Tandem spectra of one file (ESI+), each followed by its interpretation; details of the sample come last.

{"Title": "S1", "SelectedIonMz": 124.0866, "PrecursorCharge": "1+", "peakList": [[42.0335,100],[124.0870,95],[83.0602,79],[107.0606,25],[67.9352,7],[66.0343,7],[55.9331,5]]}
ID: Ion formula C6H10N3+; adduct and structure open. RT = 9.8 min.
Peak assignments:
  m/z 124.0870 precursor
  m/z 107.0606 C6H7N2+ (loss of NH3)
  m/z 83.0602 C4H7N2+ (loss of C2H3N)
  m/z 66.0343 C4H4N+ (loss of C2H6N2)
  m/z 42.0335 C2H4N+ (loss of C4H6N2)

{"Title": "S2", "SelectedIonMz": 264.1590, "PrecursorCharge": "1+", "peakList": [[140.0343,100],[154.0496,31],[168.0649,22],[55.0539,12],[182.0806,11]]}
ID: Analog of 2-hydroxy-6,6a,8,10-tetramethyl-6,7,8,9,10,10a-hexahydroisochromeno[4,3-c]pyridin-1-one (CC1CC(C)C2c3c(ccn(O)c3=O)OC(C)C2(C)C1); mass difference -14.0157, -CH2. Ion C15H22NO3+, neutral C15H21NO3. Most simply one CH2 fewer (demethylated form or lower homolog), position undetermined. The link is tentative. RT = 9.9 min.
Peak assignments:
  m/z 182.0806 C9H12NO3+ (loss of C6H10)
  m/z 168.0649 C8H10NO3+ (loss of C7H12)
  m/z 154.0496 C7H8NO3+
  m/z 140.0343 C6H6NO3+

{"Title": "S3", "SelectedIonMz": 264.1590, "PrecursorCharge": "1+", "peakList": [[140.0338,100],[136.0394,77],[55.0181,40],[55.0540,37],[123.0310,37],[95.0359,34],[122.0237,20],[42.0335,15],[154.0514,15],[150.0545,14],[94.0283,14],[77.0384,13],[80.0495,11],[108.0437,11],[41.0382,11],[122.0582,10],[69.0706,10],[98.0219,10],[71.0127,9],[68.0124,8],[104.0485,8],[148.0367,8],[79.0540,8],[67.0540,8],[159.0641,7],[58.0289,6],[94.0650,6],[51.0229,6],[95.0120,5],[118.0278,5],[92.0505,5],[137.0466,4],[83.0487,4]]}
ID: C15H22NO3+; most likely C15H21NO3 as [M+H]+. No structure assigned. RT = 9.9 min.
Peak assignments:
  m/z 150.0545 C8H8NO2+
  m/z 140.0338 C6H6NO3+
  m/z 136.0394 C7H6NO2+
  m/z 123.0310 C6H5NO2+•
  m/z 122.0237 C6H4NO2+
  m/z 118.0278 C7H4NO+
  m/z 108.0437 C6H6NO+
  m/z 104.0485 C7H6N+
  m/z 95.0359 C5H5NO+•
  m/z 95.0120 C5H3O2+
  m/z 94.0650 C6H8N+
  m/z 94.0283 C5H4NO+
  m/z 83.0487 C5H7O+
  m/z 80.0495 C5H6N+
  m/z 79.0540 C6H7+
  m/z 77.0384 C6H5+
  m/z 71.0127 C3H3O2+
  m/z 69.0706 C5H9+
  m/z 68.0124 C3H2NO+
  m/z 67.0540 C5H7+
  m/z 58.0289 C2H4NO+
  m/z 55.0540 C4H7+
  m/z 55.0181 C3H3O+
  m/z 51.0229 C4H3+
  m/z 42.0335 C2H4N+
  m/z 41.0382 C3H5+
Possible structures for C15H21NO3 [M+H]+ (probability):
  Pyridoxatin, C=CC1CC(C)CC(C)C1c1c(O)ccn(O)c1=O, p=48%
  C=C(C)C1CCC(C)CC1c1c(O)ccn(O)c1=O, p=6%
  CC1CCC2C(C1)c1c(ccn(O)c1=O)OC2(C)C, p=6%
  none of these, p=40%

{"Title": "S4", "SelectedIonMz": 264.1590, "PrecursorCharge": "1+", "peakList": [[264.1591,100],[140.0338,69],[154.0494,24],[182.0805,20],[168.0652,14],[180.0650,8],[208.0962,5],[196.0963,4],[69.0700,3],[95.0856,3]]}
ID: C15H22NO3+; most likely C15H21NO3 as [M+H]+. No structure assigned. RT = 9.9 min.
Peak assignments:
  m/z 264.1591 precursor
  m/z 208.0962 C11H14NO3+ (loss of C4H8)
  m/z 196.0963 C10H14NO3+ (loss of C5H8)
  m/z 182.0805 C9H12NO3+ (loss of C6H10)
  m/z 180.0650 C9H10NO3+ (loss of C6H12)
  m/z 168.0652 C8H10NO3+ (loss of C7H12)
  m/z 154.0494 C7H8NO3+
  m/z 140.0338 C6H6NO3+
  m/z 95.0856 C7H11+
  m/z 69.0700 C5H9+
Possible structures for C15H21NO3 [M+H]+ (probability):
  Pyridoxatin, C=CC1CC(C)CC(C)C1c1c(O)ccn(O)c1=O, p=38%
  CC1CCC2C(C1)c1c(ccn(O)c1=O)OC2(C)C, p=11%
  C=C(C)C1CCC(C)CC1c1c(O)ccn(O)c1=O, p=7%
  CC1CC(C)C2c3c(ccn(O)c3=O)OC(C)C2C1 (in silico), p=5%
  none of these, p=39%

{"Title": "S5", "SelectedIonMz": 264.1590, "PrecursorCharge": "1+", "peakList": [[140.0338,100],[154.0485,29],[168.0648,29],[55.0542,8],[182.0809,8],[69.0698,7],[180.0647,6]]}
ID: Level 3: related to the [M+H]+ ion of 2-hydroxy-6,6a,8,10-tetramethyl-6,7,8,9,10,10a-hexahydroisochromeno[4,3-c]pyridin-1-one, CC1CC(C)C2c3c(ccn(O)c3=O)OC(C)C2(C)C1, with -CH2 (-14.0157 Da). That gives C15H21NO3 ([M+H]+). Likely change: one CH2 fewer (demethylated form or lower homolog). The formula is firmer than the structure. RT = 9.9 min.
Peak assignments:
  m/z 182.0809 C9H12NO3+ (loss of C6H10)
  m/z 180.0647 C9H10NO3+ (loss of C6H12)
  m/z 168.0648 C8H10NO3+ (loss of C7H12)
  m/z 140.0338 C6H6NO3+

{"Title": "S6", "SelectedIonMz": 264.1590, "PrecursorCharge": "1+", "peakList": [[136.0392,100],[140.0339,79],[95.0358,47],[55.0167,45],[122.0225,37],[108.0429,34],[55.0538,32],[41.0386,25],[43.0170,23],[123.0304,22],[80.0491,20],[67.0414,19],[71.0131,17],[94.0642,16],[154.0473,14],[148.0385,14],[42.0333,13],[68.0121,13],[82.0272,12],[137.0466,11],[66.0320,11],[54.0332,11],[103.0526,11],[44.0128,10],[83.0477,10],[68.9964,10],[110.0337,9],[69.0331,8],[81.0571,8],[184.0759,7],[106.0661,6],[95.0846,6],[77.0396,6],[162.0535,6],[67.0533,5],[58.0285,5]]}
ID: C15H22NO3+; most likely C15H21NO3 as [M+H]+. No structure assigned. RT = 9.9 min.
Peak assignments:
  m/z 184.0759 C12H10NO+ (loss of C3H12O2)
  m/z 148.0385 C8H6NO2+
  m/z 140.0339 C6H6NO3+
  m/z 137.0466 C7H7NO2+•
  m/z 136.0392 C7H6NO2+
  m/z 123.0304 C6H5NO2+•
  m/z 122.0225 C6H4NO2+
  m/z 95.0846 C7H11+
  m/z 95.0358 C5H5NO+•
  m/z 94.0642 C6H8N+
  m/z 80.0491 C5H6N+
  m/z 71.0131 C3H3O2+
  m/z 69.0331 C4H5O+
  m/z 68.9964 C3HO2+
  m/z 68.0121 C3H2NO+
  m/z 67.0533 C5H7+
  m/z 58.0285 C2H4NO+
  m/z 55.0538 C4H7+
  m/z 54.0332 C3H4N+
  m/z 44.0128 CH2NO+
  m/z 43.0170 C2H3O+
  m/z 42.0333 C2H4N+
  m/z 41.0386 C3H5+
Possible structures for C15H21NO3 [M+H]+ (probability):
  Pyridoxatin, C=CC1CC(C)CC(C)C1c1c(O)ccn(O)c1=O, p=48%
  C=C(C)C1CCC(C)CC1c1c(O)ccn(O)c1=O, p=6%
  CC1CCC2C(C1)c1c(ccn(O)c1=O)OC2(C)C, p=6%
  none of these, p=40%

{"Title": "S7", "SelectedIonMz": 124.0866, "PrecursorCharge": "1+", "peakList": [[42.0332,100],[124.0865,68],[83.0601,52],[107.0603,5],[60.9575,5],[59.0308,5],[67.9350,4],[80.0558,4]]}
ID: Ion formula C6H10N3+; adduct and structure open. RT = 9.9 min.
Peak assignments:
  m/z 124.0865 precursor
  m/z 107.0603 C6H7N2+ (loss of NH3)
  m/z 83.0601 C4H7N2+ (loss of C2H3N)
  m/z 42.0332 C2H4N+ (loss of C4H6N2)

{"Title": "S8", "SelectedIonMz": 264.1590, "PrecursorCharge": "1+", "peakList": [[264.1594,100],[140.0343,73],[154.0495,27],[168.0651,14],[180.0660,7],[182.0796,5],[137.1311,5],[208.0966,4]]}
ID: C15H22NO3+; most likely C15H21NO3 as [M+H]+. No structure assigned. RT = 9.9 min.
Peak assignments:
  m/z 264.1594 precursor
  m/z 208.0966 C11H14NO3+ (loss of C4H8)
  m/z 180.0660 C9H10NO3+ (loss of C6H12)
  m/z 168.0651 C8H10NO3+ (loss of C7H12)
  m/z 154.0495 C7H8NO3+
  m/z 140.0343 C6H6NO3+
Possible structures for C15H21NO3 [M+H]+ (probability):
  Pyridoxatin, C=CC1CC(C)CC(C)C1c1c(O)ccn(O)c1=O, p=38%
  CC1CCC2C(C1)c1c(ccn(O)c1=O)OC2(C)C, p=11%
  C=C(C)C1CCC(C)CC1c1c(O)ccn(O)c1=O, p=7%
  CC1CC(C)C2c3c(ccn(O)c3=O)OC(C)C2C1 (in silico), p=5%
  none of these, p=39%

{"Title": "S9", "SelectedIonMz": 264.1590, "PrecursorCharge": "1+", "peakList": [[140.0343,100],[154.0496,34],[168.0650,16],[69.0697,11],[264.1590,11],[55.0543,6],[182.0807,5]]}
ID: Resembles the [M+H]+ spectrum of 2-hydroxy-6,6a,8,10-tetramethyl-6,7,8,9,10,10a-hexahydroisochromeno[4,3-c]pyridin-1-one (CC1CC(C)C2c3c(ccn(O)c3=O)OC(C)C2(C)C1, m/z 278.1751); the precursor differs by -CH2. So [M+H]+ of C15H21NO3. Suggests one CH2 fewer (demethylated form or lower homolog). Treat the relationship as a lead only. RT = 9.9 min.
Peak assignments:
  m/z 264.1590 precursor
  m/z 182.0807 C9H12NO3+ (loss of C6H10)
  m/z 168.0650 C8H10NO3+ (loss of C7H12)
  m/z 154.0496 C7H8NO3+
  m/z 140.0343 C6H6NO3+

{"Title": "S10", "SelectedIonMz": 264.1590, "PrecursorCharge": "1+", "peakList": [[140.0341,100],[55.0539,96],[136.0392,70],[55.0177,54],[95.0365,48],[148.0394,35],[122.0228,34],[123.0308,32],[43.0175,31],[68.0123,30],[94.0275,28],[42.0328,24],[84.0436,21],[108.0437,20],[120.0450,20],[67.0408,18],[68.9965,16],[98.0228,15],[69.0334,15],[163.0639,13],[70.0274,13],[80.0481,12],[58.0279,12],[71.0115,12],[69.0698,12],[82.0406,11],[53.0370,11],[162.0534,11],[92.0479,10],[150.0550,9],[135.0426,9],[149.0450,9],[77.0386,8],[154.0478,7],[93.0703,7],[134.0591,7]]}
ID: C15H22NO3+; most likely C15H21NO3 as [M+H]+. No structure assigned. RT = 9.9 min.
Peak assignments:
  m/z 150.0550 C8H8NO2+
  m/z 148.0394 C8H6NO2+
  m/z 140.0341 C6H6NO3+
  m/z 136.0392 C7H6NO2+
  m/z 134.0591 C8H8NO+
  m/z 123.0308 C6H5NO2+•
  m/z 122.0228 C6H4NO2+
  m/z 120.0450 C7H6NO+
  m/z 108.0437 C6H6NO+
  m/z 98.0228 C4H4NO2+
  m/z 95.0365 C5H5NO+•
  m/z 93.0703 C7H9+
  m/z 84.0436 C4H6NO+
  m/z 77.0386 C6H5+
  m/z 69.0698 C5H9+
  m/z 69.0334 C4H5O+
  m/z 68.9965 C3HO2+
  m/z 68.0123 C3H2NO+
  m/z 58.0279 C2H4NO+
  m/z 55.0539 C4H7+
  m/z 55.0177 C3H3O+
  m/z 43.0175 C2H3O+
  m/z 42.0328 C2H4N+
Possible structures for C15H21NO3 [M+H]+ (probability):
  Pyridoxatin, C=CC1CC(C)CC(C)C1c1c(O)ccn(O)c1=O, p=48%
  C=C(C)C1CCC(C)CC1c1c(O)ccn(O)c1=O, p=6%
  CC1CCC2C(C1)c1c(ccn(O)c1=O)OC2(C)C, p=6%
  none of these, p=40%

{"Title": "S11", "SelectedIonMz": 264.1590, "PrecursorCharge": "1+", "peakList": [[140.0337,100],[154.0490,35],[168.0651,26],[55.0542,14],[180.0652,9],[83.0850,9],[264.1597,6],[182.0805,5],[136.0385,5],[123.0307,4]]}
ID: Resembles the [M+H]+ spectrum of 2-hydroxy-6,6a,8,10-tetramethyl-6,7,8,9,10,10a-hexahydroisochromeno[4,3-c]pyridin-1-one (CC1CC(C)C2c3c(ccn(O)c3=O)OC(C)C2(C)C1, m/z 278.1751); the precursor differs by -CH2. Likely C15H21NO3, observed as [M+H]+. The scaffold is a hypothesis. RT = 9.9 min.
Peak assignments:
  m/z 264.1597 precursor
  m/z 182.0805 C9H12NO3+ (loss of C6H10)
  m/z 180.0652 C9H10NO3+ (loss of C6H12)
  m/z 168.0651 C8H10NO3+ (loss of C7H12)
  m/z 154.0490 C7H8NO3+
  m/z 140.0337 C6H6NO3+
  m/z 136.0385 C7H6NO2+

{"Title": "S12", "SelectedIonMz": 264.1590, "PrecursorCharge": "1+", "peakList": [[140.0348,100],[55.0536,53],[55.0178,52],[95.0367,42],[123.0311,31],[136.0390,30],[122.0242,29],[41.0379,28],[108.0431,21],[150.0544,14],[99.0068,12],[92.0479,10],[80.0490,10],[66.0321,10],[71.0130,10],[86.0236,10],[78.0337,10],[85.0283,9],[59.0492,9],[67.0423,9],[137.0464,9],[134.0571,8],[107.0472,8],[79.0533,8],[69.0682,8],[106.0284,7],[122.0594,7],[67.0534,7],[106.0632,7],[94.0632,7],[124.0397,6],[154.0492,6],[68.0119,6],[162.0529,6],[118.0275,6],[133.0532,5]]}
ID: C15H22NO3+; most likely C15H21NO3 as [M+H]+. No structure assigned. RT = 9.9 min.
Peak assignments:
  m/z 154.0492 C7H8NO3+
  m/z 150.0544 C8H8NO2+
  m/z 140.0348 C6H6NO3+
  m/z 136.0390 C7H6NO2+
  m/z 124.0397 C6H6NO2+
  m/z 123.0311 C6H5NO2+•
  m/z 122.0594 C7H8NO+
  m/z 122.0242 C6H4NO2+
  m/z 106.0284 C6H4NO+
  m/z 99.0068 C4H3O3+
  m/z 95.0367 C5H5NO+•
  m/z 86.0236 C3H4NO2+
  m/z 85.0283 C4H5O2+
  m/z 80.0490 C5H6N+
  m/z 79.0533 C6H7+
  m/z 78.0337 C5H4N+
  m/z 71.0130 C3H3O2+
  m/z 67.0534 C5H7+
  m/z 59.0492 C3H7O+
  m/z 55.0536 C4H7+
  m/z 55.0178 C3H3O+
  m/z 41.0379 C3H5+
Possible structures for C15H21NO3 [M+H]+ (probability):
  Pyridoxatin, C=CC1CC(C)CC(C)C1c1c(O)ccn(O)c1=O, p=48%
  C=C(C)C1CCC(C)CC1c1c(O)ccn(O)c1=O, p=6%
  CC1CCC2C(C1)c1c(ccn(O)c1=O)OC2(C)C, p=6%
  none of these, p=40%

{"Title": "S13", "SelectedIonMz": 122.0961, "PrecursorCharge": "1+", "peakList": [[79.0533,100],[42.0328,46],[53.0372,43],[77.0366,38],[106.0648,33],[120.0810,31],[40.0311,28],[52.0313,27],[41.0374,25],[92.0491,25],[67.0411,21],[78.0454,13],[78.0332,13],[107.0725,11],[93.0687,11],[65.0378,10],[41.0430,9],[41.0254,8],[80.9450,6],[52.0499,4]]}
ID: C8H12N+; most likely C8H11N as [M+H]+. No structure assigned. Class: Pyridines and derivatives. RT = 10.0 min.
Peak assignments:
  m/z 107.0725 C7H9N+•
  m/z 106.0648 C7H8N+ (loss of CH4)
  m/z 92.0491 C6H6N+ (loss of C2H6)
  m/z 79.0533 C6H7+ (loss of C2H5N)
  m/z 78.0454 C6H6+•
  m/z 78.0332 C5H4N+ (loss of C3H8)
  m/z 65.0378 C5H5+ (loss of C3H7N)
  m/z 42.0328 C2H4N+ (loss of C6H8)
Possible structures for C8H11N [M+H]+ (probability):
  2,4,6-Trimethylpyridine, Cc1cc(C)nc(C)c1, p=28%
  2,3,6-trimethylpyridine, Cc1ccc(C)c(C)n1, p=6%
  2,3,5-Trimethylpyridine, Cc1cnc(C)c(C)c1, p=4%
  none of these, p=62%

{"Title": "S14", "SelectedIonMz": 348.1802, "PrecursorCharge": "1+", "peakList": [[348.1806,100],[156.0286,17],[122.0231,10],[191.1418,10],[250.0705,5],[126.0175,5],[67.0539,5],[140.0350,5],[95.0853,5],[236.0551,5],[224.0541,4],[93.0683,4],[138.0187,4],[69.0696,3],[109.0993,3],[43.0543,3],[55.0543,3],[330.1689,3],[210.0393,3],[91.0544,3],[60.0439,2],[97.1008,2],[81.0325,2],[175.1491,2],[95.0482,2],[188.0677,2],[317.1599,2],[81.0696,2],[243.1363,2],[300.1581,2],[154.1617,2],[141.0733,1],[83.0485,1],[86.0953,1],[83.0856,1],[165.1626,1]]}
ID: C19H26NO5+; most likely C19H25NO5 as [M+H]+. No structure assigned. RT = 10.0 min.
Peak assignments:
  m/z 348.1806 precursor
  m/z 330.1689 C19H24NO4+ (loss of H2O)
  m/z 300.1581 C18H22NO3+ (loss of CH4O2)
  m/z 250.0705 C12H12NO5+ (loss of C7H14)
  m/z 243.1363 C16H19O2+
  m/z 236.0551 C11H10NO5+
  m/z 224.0541 C10H10NO5+
  m/z 210.0393 C9H8NO5+
  m/z 191.1418 C13H19O+
  m/z 165.1626 C12H21+
  m/z 156.0286 C6H6NO4+
  m/z 138.0187 C6H4NO3+
  m/z 126.0175 C5H4NO3+
  m/z 122.0231 C6H4NO2+
  m/z 97.1008 C7H13+
  m/z 95.0853 C7H11+
  m/z 95.0482 C6H7O+
  m/z 91.0544 C7H7+
  m/z 83.0856 C6H11+
  m/z 83.0485 C5H7O+
  m/z 81.0696 C6H9+
  m/z 81.0325 C5H5O+
  m/z 69.0696 C5H9+
  m/z 67.0539 C5H7+
  m/z 60.0439 C2H6NO+
  m/z 55.0543 C4H7+
  m/z 43.0543 C3H7+
Possible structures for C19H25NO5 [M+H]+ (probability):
  CCCCCCCC=CC=Cc1oc2c(c(=O)c1O)C(=O)NC2CO (in silico), p=20%
  none of these, p=80%

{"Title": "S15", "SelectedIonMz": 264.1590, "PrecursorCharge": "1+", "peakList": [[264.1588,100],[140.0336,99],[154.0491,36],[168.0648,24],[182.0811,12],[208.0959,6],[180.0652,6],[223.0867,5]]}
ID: C15H22NO3+; most likely C15H21NO3 as [M+H]+. No structure assigned. RT = 10.0 min.
Peak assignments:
  m/z 264.1588 precursor
  m/z 208.0959 C11H14NO3+ (loss of C4H8)
  m/z 182.0811 C9H12NO3+ (loss of C6H10)
  m/z 180.0652 C9H10NO3+ (loss of C6H12)
  m/z 168.0648 C8H10NO3+ (loss of C7H12)
  m/z 154.0491 C7H8NO3+
  m/z 140.0336 C6H6NO3+
Possible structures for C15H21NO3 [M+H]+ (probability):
  Pyridoxatin, C=CC1CC(C)CC(C)C1c1c(O)ccn(O)c1=O, p=38%
  CC1CCC2C(C1)c1c(ccn(O)c1=O)OC2(C)C, p=11%
  C=C(C)C1CCC(C)CC1c1c(O)ccn(O)c1=O, p=7%
  CC1CC(C)C2c3c(ccn(O)c3=O)OC(C)C2C1 (in silico), p=5%
  none of these, p=39%

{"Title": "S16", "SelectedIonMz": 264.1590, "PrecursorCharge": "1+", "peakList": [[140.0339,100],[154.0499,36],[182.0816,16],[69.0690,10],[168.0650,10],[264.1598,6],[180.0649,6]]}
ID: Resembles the [M+H]+ spectrum of 2-hydroxy-6,6a,8,10-tetramethyl-6,7,8,9,10,10a-hexahydroisochromeno[4,3-c]pyridin-1-one (CC1CC(C)C2c3c(ccn(O)c3=O)OC(C)C2(C)C1, m/z 278.1751); the precursor differs by -CH2. Formula C15H21NO3, [M+H]+. Suggests one CH2 fewer (demethylated form or lower homolog). Treat the relationship as a lead only. RT = 10.0 min.
Peak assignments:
  m/z 264.1598 precursor
  m/z 182.0816 C9H12NO3+ (loss of C6H10)
  m/z 180.0649 C9H10NO3+ (loss of C6H12)
  m/z 168.0650 C8H10NO3+ (loss of C7H12)
  m/z 154.0499 C7H8NO3+
  m/z 140.0339 C6H6NO3+

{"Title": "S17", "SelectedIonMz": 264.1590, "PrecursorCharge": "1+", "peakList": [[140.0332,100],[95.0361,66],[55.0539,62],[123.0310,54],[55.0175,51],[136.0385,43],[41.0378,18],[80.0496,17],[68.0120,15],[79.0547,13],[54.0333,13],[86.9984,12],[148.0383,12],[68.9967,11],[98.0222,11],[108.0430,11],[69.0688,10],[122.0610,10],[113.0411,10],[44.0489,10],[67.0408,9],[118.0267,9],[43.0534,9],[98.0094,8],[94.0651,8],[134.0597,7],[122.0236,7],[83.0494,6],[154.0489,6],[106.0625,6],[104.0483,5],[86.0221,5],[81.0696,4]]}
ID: C15H22NO3+; most likely C15H21NO3 as [M+H]+. No structure assigned. RT = 10.0 min.
Peak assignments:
  m/z 154.0489 C7H8NO3+
  m/z 148.0383 C8H6NO2+
  m/z 140.0332 C6H6NO3+
  m/z 136.0385 C7H6NO2+
  m/z 134.0597 C8H8NO+
  m/z 123.0310 C6H5NO2+•
  m/z 122.0236 C6H4NO2+
  m/z 95.0361 C5H5NO+•
  m/z 94.0651 C6H8N+
  m/z 83.0494 C5H7O+
  m/z 81.0696 C6H9+
  m/z 80.0496 C5H6N+
  m/z 79.0547 C6H7+
  m/z 69.0688 C5H9+
  m/z 68.9967 C3HO2+
  m/z 68.0120 C3H2NO+
  m/z 55.0539 C4H7+
  m/z 55.0175 C3H3O+
  m/z 54.0333 C3H4N+
  m/z 44.0489 C2H6N+
  m/z 43.0534 C3H7+
  m/z 41.0378 C3H5+
Possible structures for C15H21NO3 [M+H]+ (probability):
  Pyridoxatin, C=CC1CC(C)CC(C)C1c1c(O)ccn(O)c1=O, p=48%
  C=C(C)C1CCC(C)CC1c1c(O)ccn(O)c1=O, p=6%
  CC1CCC2C(C1)c1c(ccn(O)c1=O)OC2(C)C, p=6%
  none of these, p=40%

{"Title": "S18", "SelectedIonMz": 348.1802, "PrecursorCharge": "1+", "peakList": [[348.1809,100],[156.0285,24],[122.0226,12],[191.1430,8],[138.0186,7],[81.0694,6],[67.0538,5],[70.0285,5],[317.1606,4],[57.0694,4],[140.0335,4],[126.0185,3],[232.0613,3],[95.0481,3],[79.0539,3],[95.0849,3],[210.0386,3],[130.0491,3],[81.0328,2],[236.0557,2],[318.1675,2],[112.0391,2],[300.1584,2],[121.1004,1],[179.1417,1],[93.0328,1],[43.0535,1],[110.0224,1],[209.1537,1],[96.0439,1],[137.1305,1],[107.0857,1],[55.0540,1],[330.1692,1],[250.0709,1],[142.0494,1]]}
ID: C19H26NO5+; most likely C19H25NO5 as [M+H]+. No structure assigned. RT = 10.0 min.
Peak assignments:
  m/z 348.1809 precursor
  m/z 330.1692 C19H24NO4+ (loss of H2O)
  m/z 317.1606 C18H23NO4+•
  m/z 300.1584 C18H22NO3+ (loss of CH4O2)
  m/z 250.0709 C12H12NO5+ (loss of C7H14)
  m/z 236.0557 C11H10NO5+
  m/z 232.0613 C12H10NO4+
  m/z 210.0386 C9H8NO5+
  m/z 209.1537 C13H21O2+
  m/z 191.1430 C13H19O+
  m/z 156.0285 C6H6NO4+
  m/z 142.0494 C6H8NO3+
  m/z 140.0335 C6H6NO3+
  m/z 138.0186 C6H4NO3+
  m/z 130.0491 C5H8NO3+
  m/z 126.0185 C5H4NO3+
  m/z 122.0226 C6H4NO2+
  m/z 121.1004 C9H13+
  m/z 112.0391 C5H6NO2+
  m/z 107.0857 C8H11+
  m/z 96.0439 C5H6NO+
  m/z 95.0849 C7H11+
  m/z 95.0481 C6H7O+
  m/z 93.0328 C6H5O+
  m/z 81.0694 C6H9+
  m/z 81.0328 C5H5O+
  m/z 79.0539 C6H7+
  m/z 70.0285 C3H4NO+
  m/z 67.0538 C5H7+
  m/z 57.0694 C4H9+
  m/z 55.0540 C4H7+
  m/z 43.0535 C3H7+
Possible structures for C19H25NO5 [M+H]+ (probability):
  CCCCCCCC=CC=Cc1oc2c(c(=O)c1O)C(=O)NC2CO (in silico), p=20%
  none of these, p=80%

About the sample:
Species: Aspergillus section Flavi
Acquired on: Agilent Quadrupole Time-of-Flight LC/MS
Preparation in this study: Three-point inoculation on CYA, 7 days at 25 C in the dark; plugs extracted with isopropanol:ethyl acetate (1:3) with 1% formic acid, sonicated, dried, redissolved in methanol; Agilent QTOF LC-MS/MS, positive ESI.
Medium: Czapek yeast agar (CYA)
Extract: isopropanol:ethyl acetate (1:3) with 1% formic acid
Time: 7 days
Material: agar culture plugs
Dataset: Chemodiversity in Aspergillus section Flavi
